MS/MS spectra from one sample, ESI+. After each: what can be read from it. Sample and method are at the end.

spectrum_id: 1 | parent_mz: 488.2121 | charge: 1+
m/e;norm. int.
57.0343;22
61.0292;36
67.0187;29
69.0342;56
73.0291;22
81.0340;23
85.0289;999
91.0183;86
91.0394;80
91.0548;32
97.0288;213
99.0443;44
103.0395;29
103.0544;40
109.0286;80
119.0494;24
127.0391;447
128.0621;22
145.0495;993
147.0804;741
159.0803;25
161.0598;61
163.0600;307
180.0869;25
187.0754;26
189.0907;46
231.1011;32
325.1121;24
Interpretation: Level 3: related to the [M+NH4]+ ion of 2-(hydroxymethyl)-6-[[3,4,5-trihydroxy-6-(4-prop-2-enylphenoxy)oxan-2-yl]methoxy]oxane-3,4,5-triol, C=CCc1ccc(OC2OC(COC3OC(CO)C(O)C(O)C3O)C(O)C(O)C2O)cc1, with +C (+12.0000 Da). Ion C22H34NO11+, neutral C22H30O11. The scaffold is a hypothesis. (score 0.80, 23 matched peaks). Retention time: 5.0 min.
Peak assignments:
- m/z 57.0343 C3H5O+
- m/z 61.0292 C2H5O2+
- m/z 67.0187 C4H3O+
- m/z 69.0342 C4H5O+
- m/z 73.0291 C3H5O2+
- m/z 81.0340 C5H5O+
- m/z 85.0289 C4H5O2+
- m/z 91.0394 C3H7O3+
- m/z 97.0288 C5H5O2+
- m/z 99.0443 C5H7O2+
- m/z 103.0395 C4H7O3+
- m/z 109.0286 C6H5O2+
- m/z 119.0494 C8H7O+
- m/z 127.0391 C6H7O3+
- m/z 145.0495 C6H9O4+
- m/z 147.0804 C10H11O+
- m/z 163.0600 C6H11O5+
- m/z 180.0869 C6H14NO5+
- m/z 187.0754 C12H11O2+
- m/z 325.1121 C12H21O10+ (loss of C10H13NO)

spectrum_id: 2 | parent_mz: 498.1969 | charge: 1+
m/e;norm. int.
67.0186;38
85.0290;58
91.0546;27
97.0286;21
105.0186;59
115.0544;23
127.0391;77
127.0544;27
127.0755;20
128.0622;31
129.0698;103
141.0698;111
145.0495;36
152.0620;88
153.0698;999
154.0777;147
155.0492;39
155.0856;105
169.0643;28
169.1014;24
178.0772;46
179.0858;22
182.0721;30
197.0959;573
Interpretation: Ion C23H32NO11+, likely [M+NH4]+ of C23H28O11; structure open. (p = 0.95). Retention time: 5.0 min.
Peak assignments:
- m/z 85.0290 C4H5O2+
- m/z 105.0186 C3H5O4+
- m/z 127.0391 C6H7O3+
- m/z 129.0698 C10H9+
- m/z 141.0698 C11H9+
- m/z 153.0698 C12H9+
- m/z 154.0777 C12H10+•
- m/z 155.0856 C12H11+
- m/z 197.0959 C14H13O+

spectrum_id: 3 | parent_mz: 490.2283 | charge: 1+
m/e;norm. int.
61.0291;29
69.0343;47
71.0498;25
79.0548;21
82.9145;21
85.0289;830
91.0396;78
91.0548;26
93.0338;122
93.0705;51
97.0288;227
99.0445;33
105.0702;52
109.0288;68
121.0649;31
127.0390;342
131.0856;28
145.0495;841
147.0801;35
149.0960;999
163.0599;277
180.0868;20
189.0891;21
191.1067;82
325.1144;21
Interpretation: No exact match. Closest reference: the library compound, C=CCc1ccc(OC2OC(COC3OC(CO)C(O)C(O)C3O)C(O)C(O)C2O)c(O)c1 ([M+NH4]+ 492.2076), shifted by -1.9793 (+CH2 -O). Formula C22H32O11, [M+NH4]+. The scaffold is a hypothesis. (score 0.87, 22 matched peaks). Retention time: 5.1 min.
Peak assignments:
- m/z 61.0291 C2H5O2+
- m/z 69.0343 C4H5O+
- m/z 71.0498 C4H7O+
- m/z 79.0548 C6H7+
- m/z 85.0289 C4H5O2+
- m/z 91.0396 C3H7O3+
- m/z 97.0288 C5H5O2+
- m/z 99.0445 C5H7O2+
- m/z 105.0702 C8H9+
- m/z 109.0288 C6H5O2+
- m/z 121.0649 C8H9O+
- m/z 127.0390 C6H7O3+
- m/z 131.0856 C10H11+
- m/z 145.0495 C6H9O4+
- m/z 149.0960 C10H13O+
- m/z 163.0599 C6H11O5+
- m/z 180.0868 C6H14NO5+
- m/z 325.1144 C12H21O10+ (loss of C10H15NO)

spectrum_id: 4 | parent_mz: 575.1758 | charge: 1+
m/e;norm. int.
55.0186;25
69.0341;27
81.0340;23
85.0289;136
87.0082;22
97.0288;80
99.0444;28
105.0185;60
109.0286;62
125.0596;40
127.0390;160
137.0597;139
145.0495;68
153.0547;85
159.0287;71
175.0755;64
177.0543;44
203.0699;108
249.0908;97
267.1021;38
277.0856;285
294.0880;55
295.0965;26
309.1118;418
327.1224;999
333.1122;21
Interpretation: Best ion formula, uncertain: C28H31O13+. (p = 0.84). Retention time: 5.1 min.
Peak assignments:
- m/z 85.0289 C4H5O2+
- m/z 97.0288 C5H5O2+
- m/z 105.0185 C3H5O4+
- m/z 109.0286 C6H5O2+
- m/z 127.0390 C6H7O3+
- m/z 137.0597 C8H9O2+
- m/z 145.0495 C6H9O4+
- m/z 153.0547 C8H9O3+
- m/z 159.0287 C6H7O5+
- m/z 175.0755 C11H11O2+
- m/z 177.0543 C10H9O3+
- m/z 203.0699 C12H11O3+
- m/z 249.0908 C17H13O2+
- m/z 277.0856 C18H13O3+
- m/z 309.1118 C19H17O4+
- m/z 327.1224 C19H19O5+

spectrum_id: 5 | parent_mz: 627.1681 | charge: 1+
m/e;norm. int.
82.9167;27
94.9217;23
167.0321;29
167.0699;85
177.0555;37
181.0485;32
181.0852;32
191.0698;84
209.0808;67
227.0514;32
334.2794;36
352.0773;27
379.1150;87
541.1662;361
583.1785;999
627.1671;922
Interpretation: Ion C29H32NaO14+, likely [M+Na]+ of C29H32O14; structure open. (p = 0.97). Retention time: 5.1 min.
Candidates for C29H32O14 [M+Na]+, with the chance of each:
- 0.21 CC(C)=CCc1c(OC2OC(COC(=O)CC(=O)O)C(O)C(O)C2O)cc(O)c2c1OC(c1ccc(O)cc1)C(O)C2=O
- 0.03 COc1cc(C2OCC3C(c4ccc5c(c4)OCO5)OCC23)ccc1OC1OC(COC(=O)CC(=O)O)C(O)C(O)C1O (in silico)
- 0.76 something else
Peak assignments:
- m/z 167.0699 C9H11O3+
- m/z 191.0698 C11H11O3+
- m/z 209.0808 C11H13O4+
- m/z 379.1150 C20H20NaO6+
- m/z 541.1662 C26H30NaO11+ (loss of C3H2O3)
- m/z 583.1785 C28H32NaO12+ (loss of CO2)
- m/z 627.1671 precursor

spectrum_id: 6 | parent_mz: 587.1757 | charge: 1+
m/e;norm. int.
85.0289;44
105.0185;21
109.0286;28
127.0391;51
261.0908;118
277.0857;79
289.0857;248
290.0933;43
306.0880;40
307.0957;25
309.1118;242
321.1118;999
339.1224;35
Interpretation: The ion is C29H31O13+. (p = 0.98). Retention time: 5.1 min.
Peak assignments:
- m/z 85.0289 C4H5O2+
- m/z 127.0391 C6H7O3+
- m/z 261.0908 C18H13O2+
- m/z 277.0857 C18H13O3+
- m/z 289.0857 C19H13O3+
- m/z 309.1118 C19H17O4+
- m/z 321.1118 C20H17O4+

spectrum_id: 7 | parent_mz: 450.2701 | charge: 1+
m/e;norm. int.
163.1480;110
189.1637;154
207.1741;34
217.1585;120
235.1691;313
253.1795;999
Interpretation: Ion C21H40NO9+, likely [M+NH4]+ of C21H36O9; structure open. (p = 0.98). Retention time: 5.1 min.
Peak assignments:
- m/z 163.1480 C12H19+
- m/z 189.1637 C14H21+
- m/z 217.1585 C15H21O+
- m/z 235.1691 C15H23O2+
- m/z 253.1795 C15H25O3+ (loss of C6H15NO6)

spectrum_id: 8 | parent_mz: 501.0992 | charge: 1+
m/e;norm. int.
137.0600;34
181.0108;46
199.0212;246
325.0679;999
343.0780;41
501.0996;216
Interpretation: Ion C22H22NaO12+, likely [M+Na]+ of C22H22O12; structure open. (p = 0.97). Retention time: 5.1 min.
Candidates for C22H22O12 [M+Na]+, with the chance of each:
- 0.13 Hesperetin 3'-O-glucuronide, COc1ccc(C2CC(=O)c3c(O)cc(O)cc3O2)cc1OC1OC(C(=O)O)C(O)C(O)C1O
- 0.11 Hesperetin 7-O-glucuronide, COc1ccc(C2CC(=O)c3c(O)cc(OC4OC(C(=O)O)C(O)C(O)C4O)cc3O2)cc1O
- 0.76 something else
Peak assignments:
- m/z 181.0108 C6H6NaO5+
- m/z 199.0212 C6H8NaO6+
- m/z 325.0679 C16H14NaO6+ (loss of C6H8O6)
- m/z 343.0780 C16H16NaO7+ (loss of C6H6O5)
- m/z 501.0996 precursor

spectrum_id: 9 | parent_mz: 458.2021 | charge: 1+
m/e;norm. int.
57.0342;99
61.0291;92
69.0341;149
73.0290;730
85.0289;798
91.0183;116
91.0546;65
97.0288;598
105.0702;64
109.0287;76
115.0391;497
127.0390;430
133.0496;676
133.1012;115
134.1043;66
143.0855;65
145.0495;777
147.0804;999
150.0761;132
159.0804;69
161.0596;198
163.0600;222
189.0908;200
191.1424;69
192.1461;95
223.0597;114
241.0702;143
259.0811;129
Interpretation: Ion C21H32NO10+, likely [M+NH4]+ of C21H28O10; structure open. (p = 1.00). Retention time: 5.2 min.
Peak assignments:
- m/z 57.0342 C3H5O+
- m/z 61.0291 C2H5O2+
- m/z 69.0341 C4H5O+
- m/z 73.0290 C3H5O2+
- m/z 85.0289 C4H5O2+
- m/z 91.0546 C7H7+
- m/z 97.0288 C5H5O2+
- m/z 105.0702 C8H9+
- m/z 109.0287 C6H5O2+
- m/z 115.0391 C5H7O3+
- m/z 127.0390 C6H7O3+
- m/z 133.0496 C5H9O4+
- m/z 133.1012 C10H13+
- m/z 143.0855 C11H11+
- m/z 145.0495 C6H9O4+
- m/z 147.0804 C10H11O+
- m/z 150.0761 C5H12NO4+
- m/z 159.0804 C11H11O+
- m/z 161.0596 C10H9O2+
- m/z 163.0600 C6H11O5+
- m/z 189.0908 C12H13O2+
- m/z 191.1424 C13H19O+
- m/z 223.0597 C11H11O5+
- m/z 241.0702 C11H13O6+
- m/z 259.0811 C11H15O7+ (loss of C10H17NO3)

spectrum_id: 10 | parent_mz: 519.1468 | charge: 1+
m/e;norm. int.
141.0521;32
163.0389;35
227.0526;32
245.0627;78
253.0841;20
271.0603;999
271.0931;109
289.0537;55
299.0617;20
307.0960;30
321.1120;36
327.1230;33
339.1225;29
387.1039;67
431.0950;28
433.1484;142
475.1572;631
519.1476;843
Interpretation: Ion C23H28NaO12+, likely [M+Na]+ of C23H28O12; structure open. (p = 0.91). Retention time: 5.2 min.
Peak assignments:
- m/z 245.0627 C8H14NaO7+
- m/z 271.0603 C15H11O5+
- m/z 271.0931 C14H16NaO4+
- m/z 289.0537 C9H14NaO9+
- m/z 387.1039 C18H20NaO8+ (loss of C5H8O4)
- m/z 433.1484 C20H26NaO9+ (loss of C3H2O3)
- m/z 475.1572 C22H28NaO10+ (loss of CO2)
- m/z 519.1476 precursor

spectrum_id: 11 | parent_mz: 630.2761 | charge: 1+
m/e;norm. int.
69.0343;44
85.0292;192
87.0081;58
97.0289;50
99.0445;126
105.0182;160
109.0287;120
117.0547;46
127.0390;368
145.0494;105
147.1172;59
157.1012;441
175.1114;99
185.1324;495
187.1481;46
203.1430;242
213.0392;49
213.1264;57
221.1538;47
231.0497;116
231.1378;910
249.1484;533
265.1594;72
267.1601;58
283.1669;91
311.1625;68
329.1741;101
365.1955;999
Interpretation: Ion C29H44NO14+, likely [M+NH4]+ of C29H40O14; structure open. Likely class: Prenol lipids. (p = 0.97). Retention time: 5.3 min.
Peak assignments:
- m/z 69.0343 C4H5O+
- m/z 85.0292 C4H5O2+
- m/z 87.0081 C3H3O3+
- m/z 97.0289 C5H5O2+
- m/z 99.0445 C5H7O2+
- m/z 105.0182 C3H5O4+
- m/z 109.0287 C6H5O2+
- m/z 117.0547 C5H9O3+
- m/z 127.0390 C6H7O3+
- m/z 145.0494 C6H9O4+
- m/z 147.1172 C11H15+
- m/z 157.1012 C12H13+
- m/z 175.1114 C12H15O+
- m/z 185.1324 C14H17+
- m/z 187.1481 C14H19+
- m/z 203.1430 C14H19O+
- m/z 213.0392 C9H9O6+
- m/z 221.1538 C14H21O2+
- m/z 231.0497 C9H11O7+
- m/z 231.1378 C15H19O2+
- m/z 249.1484 C15H21O3+
- m/z 265.1594 C19H21O+
- m/z 267.1601 C15H23O4+
- m/z 329.1741 C20H25O4+
- m/z 365.1955 C20H29O6+

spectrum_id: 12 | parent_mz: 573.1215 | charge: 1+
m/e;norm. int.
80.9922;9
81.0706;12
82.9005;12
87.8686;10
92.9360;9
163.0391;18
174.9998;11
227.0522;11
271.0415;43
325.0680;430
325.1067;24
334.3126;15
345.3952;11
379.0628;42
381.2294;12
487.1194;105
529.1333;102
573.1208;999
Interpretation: Ion C25H26NaO14+, likely [M+Na]+ of C25H26O14; structure open. (p = 0.95). Retention time: 5.3 min.
Peak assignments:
- m/z 163.0391 C9H7O3+
- m/z 271.0415 C9H12NaO8+
- m/z 325.0680 C16H14NaO6+
- m/z 379.0628 C15H16NaO10+ (loss of C10H10O4)
- m/z 487.1194 C22H24NaO11+ (loss of C3H2O3)
- m/z 529.1333 C24H26NaO12+ (loss of CO2)
- m/z 573.1208 precursor

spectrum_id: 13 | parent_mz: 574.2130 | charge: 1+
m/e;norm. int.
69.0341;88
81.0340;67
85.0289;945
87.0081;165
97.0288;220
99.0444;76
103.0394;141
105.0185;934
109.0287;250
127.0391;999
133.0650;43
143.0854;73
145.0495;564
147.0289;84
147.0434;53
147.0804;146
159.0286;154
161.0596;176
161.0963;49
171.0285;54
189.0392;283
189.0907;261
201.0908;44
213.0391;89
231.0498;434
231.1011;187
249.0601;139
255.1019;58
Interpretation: Ion C25H36NO14+, likely [M+NH4]+ of C25H32O14; structure open. (p = 0.97). Retention time: 5.3 min.
Peak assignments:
- m/z 69.0341 C4H5O+
- m/z 81.0340 C5H5O+
- m/z 85.0289 C4H5O2+
- m/z 87.0081 C3H3O3+
- m/z 97.0288 C5H5O2+
- m/z 99.0444 C5H7O2+
- m/z 103.0394 C4H7O3+
- m/z 105.0185 C3H5O4+
- m/z 109.0287 C6H5O2+
- m/z 127.0391 C6H7O3+
- m/z 133.0650 C9H9O+
- m/z 143.0854 C11H11+
- m/z 145.0495 C6H9O4+
- m/z 147.0289 C5H7O5+
- m/z 147.0434 C9H7O2+
- m/z 147.0804 C10H11O+
- m/z 159.0286 C6H7O5+
- m/z 161.0596 C10H9O2+
- m/z 161.0963 C11H13O+
- m/z 171.0285 C7H7O5+
- m/z 189.0392 C7H9O6+
- m/z 189.0907 C12H13O2+
- m/z 201.0908 C13H13O2+
- m/z 213.0391 C9H9O6+
- m/z 231.0498 C9H11O7+
- m/z 231.1011 C14H15O3+
- m/z 249.0601 C9H13O8+
- m/z 255.1019 C16H15O3+

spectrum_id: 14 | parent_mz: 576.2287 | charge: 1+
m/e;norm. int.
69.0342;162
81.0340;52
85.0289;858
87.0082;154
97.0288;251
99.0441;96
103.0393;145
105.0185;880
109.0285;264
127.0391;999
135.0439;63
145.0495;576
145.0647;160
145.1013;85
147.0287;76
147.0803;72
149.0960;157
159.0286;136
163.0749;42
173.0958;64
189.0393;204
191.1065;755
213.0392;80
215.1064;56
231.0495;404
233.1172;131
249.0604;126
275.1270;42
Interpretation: Ion C25H38NO14+, likely [M+NH4]+ of C25H34O14; structure open. (p = 0.99). Retention time: 5.3 min.
Peak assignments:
- m/z 69.0342 C4H5O+
- m/z 81.0340 C5H5O+
- m/z 85.0289 C4H5O2+
- m/z 87.0082 C3H3O3+
- m/z 97.0288 C5H5O2+
- m/z 99.0441 C5H7O2+
- m/z 103.0393 C4H7O3+
- m/z 105.0185 C3H5O4+
- m/z 109.0285 C6H5O2+
- m/z 127.0391 C6H7O3+
- m/z 135.0439 C8H7O2+
- m/z 145.0495 C6H9O4+
- m/z 145.0647 C10H9O+
- m/z 145.1013 C11H13+
- m/z 147.0287 C5H7O5+
- m/z 147.0803 C10H11O+
- m/z 149.0960 C10H13O+
- m/z 159.0286 C6H7O5+
- m/z 163.0749 C10H11O2+
- m/z 173.0958 C12H13O+
- m/z 189.0393 C7H9O6+
- m/z 191.1065 C12H15O2+
- m/z 213.0392 C9H9O6+
- m/z 215.1064 C14H15O2+
- m/z 231.0495 C9H11O7+
- m/z 233.1172 C14H17O3+
- m/z 249.0604 C9H13O8+
- m/z 275.1270 C16H19O4+

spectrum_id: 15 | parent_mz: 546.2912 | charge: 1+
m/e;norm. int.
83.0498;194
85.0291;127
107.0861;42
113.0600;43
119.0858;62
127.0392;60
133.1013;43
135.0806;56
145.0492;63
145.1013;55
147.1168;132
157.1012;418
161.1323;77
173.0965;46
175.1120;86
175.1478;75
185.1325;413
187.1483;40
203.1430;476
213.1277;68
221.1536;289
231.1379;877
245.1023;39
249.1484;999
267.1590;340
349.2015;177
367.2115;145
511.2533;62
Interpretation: Ion C26H44NO11+, likely [M+NH4]+ of C26H40O11; structure open. (p = 0.99). Retention time: 5.4 min.
Peak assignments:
- m/z 83.0498 C5H7O+
- m/z 85.0291 C4H5O2+
- m/z 107.0861 C8H11+
- m/z 113.0600 C6H9O2+
- m/z 119.0858 C9H11+
- m/z 127.0392 C6H7O3+
- m/z 133.1013 C10H13+
- m/z 135.0806 C9H11O+
- m/z 145.0492 C6H9O4+
- m/z 145.1013 C11H13+
- m/z 147.1168 C11H15+
- m/z 157.1012 C12H13+
- m/z 161.1323 C12H17+
- m/z 173.0965 C12H13O+
- m/z 175.1120 C12H15O+
- m/z 175.1478 C13H19+
- m/z 185.1325 C14H17+
- m/z 187.1483 C14H19+
- m/z 203.1430 C14H19O+
- m/z 213.1277 C15H17O+
- m/z 221.1536 C14H21O2+
- m/z 231.1379 C15H19O2+
- m/z 249.1484 C15H21O3+
- m/z 267.1590 C15H23O4+
- m/z 349.2015 C20H29O5+ (loss of C6H15NO6)
- m/z 367.2115 C20H31O6+ (loss of C6H13NO5)
- m/z 511.2533 C26H39O10+ (loss of H2O + NH3)

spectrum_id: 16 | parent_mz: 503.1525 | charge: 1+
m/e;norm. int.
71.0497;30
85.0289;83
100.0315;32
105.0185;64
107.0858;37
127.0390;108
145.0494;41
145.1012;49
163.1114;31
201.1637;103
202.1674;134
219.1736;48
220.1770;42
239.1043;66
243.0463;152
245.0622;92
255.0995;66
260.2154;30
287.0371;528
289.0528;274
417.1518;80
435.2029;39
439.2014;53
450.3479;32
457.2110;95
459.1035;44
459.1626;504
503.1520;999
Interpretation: Ion C23H28NaO11+, likely [M+Na]+ of C23H28O11; structure open. (p = 0.94). Retention time: 5.4 min.
Peak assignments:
- m/z 71.0497 C4H7O+
- m/z 85.0289 C4H5O2+
- m/z 105.0185 C3H5O4+
- m/z 107.0858 C8H11+
- m/z 127.0390 C6H7O3+
- m/z 145.0494 C6H9O4+
- m/z 145.1012 C11H13+
- m/z 163.1114 C11H15O+
- m/z 201.1637 C15H21+
- m/z 219.1736 C15H23O+
- m/z 239.1043 C14H16NaO2+
- m/z 245.0622 C8H14NaO7+
- m/z 255.0995 C14H16NaO3+
- m/z 287.0371 C9H12NaO9+
- m/z 289.0528 C9H14NaO9+
- m/z 417.1518 C20H26NaO8+ (loss of C3H2O3)
- m/z 459.1626 C22H28NaO9+ (loss of CO2)
- m/z 503.1520 precursor

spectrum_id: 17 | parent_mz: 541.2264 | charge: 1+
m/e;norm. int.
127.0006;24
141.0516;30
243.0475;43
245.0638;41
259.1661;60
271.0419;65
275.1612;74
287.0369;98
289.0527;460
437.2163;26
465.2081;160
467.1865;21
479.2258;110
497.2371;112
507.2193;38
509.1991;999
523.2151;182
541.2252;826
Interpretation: Ion C24H38NaO12+, likely [M+Na]+ of C24H38O12; structure open. (p = 0.95). Retention time: 5.4 min.
Peak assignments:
- m/z 243.0475 C8H12NaO7+
- m/z 245.0638 C8H14NaO7+
- m/z 259.1661 C15H24NaO2+
- m/z 271.0419 C9H12NaO8+
- m/z 275.1612 C15H24NaO3+
- m/z 287.0369 C9H12NaO9+
- m/z 289.0527 C9H14NaO9+
- m/z 465.2081 C22H34NaO9+ (loss of C2H4O3)
- m/z 479.2258 C23H36NaO9+ (loss of CH2O3)
- m/z 497.2371 C23H38NaO10+ (loss of CO2)
- m/z 509.1991 C23H34NaO11+ (loss of CH4O)
- m/z 523.2151 C24H36NaO11+ (loss of H2O)
- m/z 541.2252 precursor

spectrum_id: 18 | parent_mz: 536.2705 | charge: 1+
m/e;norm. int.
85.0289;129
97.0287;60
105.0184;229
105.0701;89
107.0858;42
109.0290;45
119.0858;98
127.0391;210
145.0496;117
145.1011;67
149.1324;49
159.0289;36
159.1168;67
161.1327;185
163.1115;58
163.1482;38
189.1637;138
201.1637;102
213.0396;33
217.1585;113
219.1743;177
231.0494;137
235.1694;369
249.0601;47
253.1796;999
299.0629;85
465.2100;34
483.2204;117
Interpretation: Ion C24H42NO12+, likely [M+NH4]+ of C24H38O12; structure open. (p = 0.93). Retention time: 5.4 min.
Peak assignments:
- m/z 85.0289 C4H5O2+
- m/z 97.0287 C5H5O2+
- m/z 105.0184 C3H5O4+
- m/z 105.0701 C8H9+
- m/z 107.0858 C8H11+
- m/z 109.0290 C6H5O2+
- m/z 119.0858 C9H11+
- m/z 127.0391 C6H7O3+
- m/z 145.0496 C6H9O4+
- m/z 145.1011 C11H13+
- m/z 149.1324 C11H17+
- m/z 159.1168 C12H15+
- m/z 161.1327 C12H17+
- m/z 163.1115 C11H15O+
- m/z 189.1637 C14H21+
- m/z 201.1637 C15H21+
- m/z 217.1585 C15H21O+
- m/z 219.1743 C15H23O+
- m/z 231.0494 C9H11O7+
- m/z 235.1694 C15H23O2+
- m/z 249.0601 C9H13O8+
- m/z 253.1796 C15H25O3+

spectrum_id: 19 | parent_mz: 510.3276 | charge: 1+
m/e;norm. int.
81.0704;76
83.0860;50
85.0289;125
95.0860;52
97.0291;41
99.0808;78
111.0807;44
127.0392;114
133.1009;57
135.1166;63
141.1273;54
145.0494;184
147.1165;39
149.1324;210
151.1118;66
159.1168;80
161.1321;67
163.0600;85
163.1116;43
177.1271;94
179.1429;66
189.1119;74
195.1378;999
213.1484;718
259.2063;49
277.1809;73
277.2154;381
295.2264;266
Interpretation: Ion C24H48NO10+, likely [M+NH4]+ of C24H44O10; structure open. (p = 0.97). Retention time: 5.5 min.
Peak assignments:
- m/z 81.0704 C6H9+
- m/z 83.0860 C6H11+
- m/z 85.0289 C4H5O2+
- m/z 95.0860 C7H11+
- m/z 97.0291 C5H5O2+
- m/z 99.0808 C6H11O+
- m/z 111.0807 C7H11O+
- m/z 127.0392 C6H7O3+
- m/z 133.1009 C10H13+
- m/z 135.1166 C10H15+
- m/z 141.1273 C9H17O+
- m/z 145.0494 C6H9O4+
- m/z 149.1324 C11H17+
- m/z 151.1118 C10H15O+
- m/z 159.1168 C12H15+
- m/z 161.1321 C12H17+
- m/z 163.0600 C6H11O5+
- m/z 163.1116 C11H15O+
- m/z 177.1271 C12H17O+
- m/z 179.1429 C12H19O+
- m/z 189.1119 C9H17O4+
- m/z 195.1378 C12H19O2+
- m/z 213.1484 C12H21O3+
- m/z 259.2063 C18H27O+
- m/z 277.1809 C17H25O3+
- m/z 277.2154 C18H29O2+

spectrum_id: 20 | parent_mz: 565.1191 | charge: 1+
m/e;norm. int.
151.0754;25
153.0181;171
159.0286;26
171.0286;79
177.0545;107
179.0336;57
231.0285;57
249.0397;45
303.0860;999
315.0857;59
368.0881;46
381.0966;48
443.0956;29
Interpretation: Ion C25H25O15+, likely [M+H]+ of C25H24O15; structure open. (p = 0.95). Retention time: 5.5 min.
Peak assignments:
- m/z 153.0181 C7H5O4+
- m/z 171.0286 C7H7O5+
- m/z 177.0545 C10H9O3+
- m/z 179.0336 C9H7O4+
- m/z 231.0285 C12H7O5+
- m/z 249.0397 C12H9O6+
- m/z 303.0860 C16H15O6+
- m/z 315.0857 C17H15O6+
- m/z 381.0966 C21H17O7+ (loss of C4H8O8)

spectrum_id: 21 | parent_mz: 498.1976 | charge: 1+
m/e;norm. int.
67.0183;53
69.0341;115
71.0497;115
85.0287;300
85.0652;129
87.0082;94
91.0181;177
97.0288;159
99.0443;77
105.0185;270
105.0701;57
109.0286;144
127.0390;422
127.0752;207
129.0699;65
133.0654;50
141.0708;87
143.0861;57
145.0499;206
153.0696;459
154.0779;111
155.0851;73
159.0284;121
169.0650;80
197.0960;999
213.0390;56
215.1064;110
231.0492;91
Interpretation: Ion C23H32NO11+, likely [M+NH4]+ of C23H28O11; structure open. (p = 0.98). Retention time: 5.6 min.
Peak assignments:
- m/z 67.0183 C4H3O+
- m/z 69.0341 C4H5O+
- m/z 71.0497 C4H7O+
- m/z 85.0287 C4H5O2+
- m/z 85.0652 C5H9O+
- m/z 87.0082 C3H3O3+
- m/z 97.0288 C5H5O2+
- m/z 99.0443 C5H7O2+
- m/z 105.0185 C3H5O4+
- m/z 105.0701 C8H9+
- m/z 109.0286 C6H5O2+
- m/z 127.0390 C6H7O3+
- m/z 127.0752 C7H11O2+
- m/z 129.0699 C10H9+
- m/z 133.0654 C9H9O+
- m/z 141.0708 C11H9+
- m/z 143.0861 C11H11+
- m/z 145.0499 C6H9O4+
- m/z 153.0696 C12H9+
- m/z 154.0779 C12H10+•
- m/z 155.0851 C12H11+
- m/z 159.0284 C6H7O5+
- m/z 169.0650 C12H9O+
- m/z 197.0960 C14H13O+
- m/z 213.0390 C9H9O6+
- m/z 215.1064 C14H15O2+
- m/z 231.0492 C9H11O7+

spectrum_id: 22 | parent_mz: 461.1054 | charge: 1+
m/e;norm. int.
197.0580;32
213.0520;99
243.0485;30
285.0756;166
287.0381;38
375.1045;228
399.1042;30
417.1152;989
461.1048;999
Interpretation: Ion C20H22NaO11+, likely [M+Na]+ of C20H22O11; structure open. (p = 0.96). Retention time: 5.6 min.
Peak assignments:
- m/z 213.0520 C11H10NaO3+
- m/z 285.0756 C16H13O5+ (loss of C4H9NaO6)
- m/z 375.1045 C17H20NaO8+ (loss of C3H2O3)
- m/z 417.1152 C19H22NaO9+ (loss of CO2)
- m/z 461.1048 precursor

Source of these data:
Organism: Tanacetum parthenium
Acquired on: Orbitrap Fusion
Study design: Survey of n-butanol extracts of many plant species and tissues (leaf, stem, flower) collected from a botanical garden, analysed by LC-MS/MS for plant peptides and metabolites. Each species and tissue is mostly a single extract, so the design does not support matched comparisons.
This injection: setting: botanical garden, adult live plants; material: flower
Dataset: UM Matthaei botanical garden & Herbarium
MassIVE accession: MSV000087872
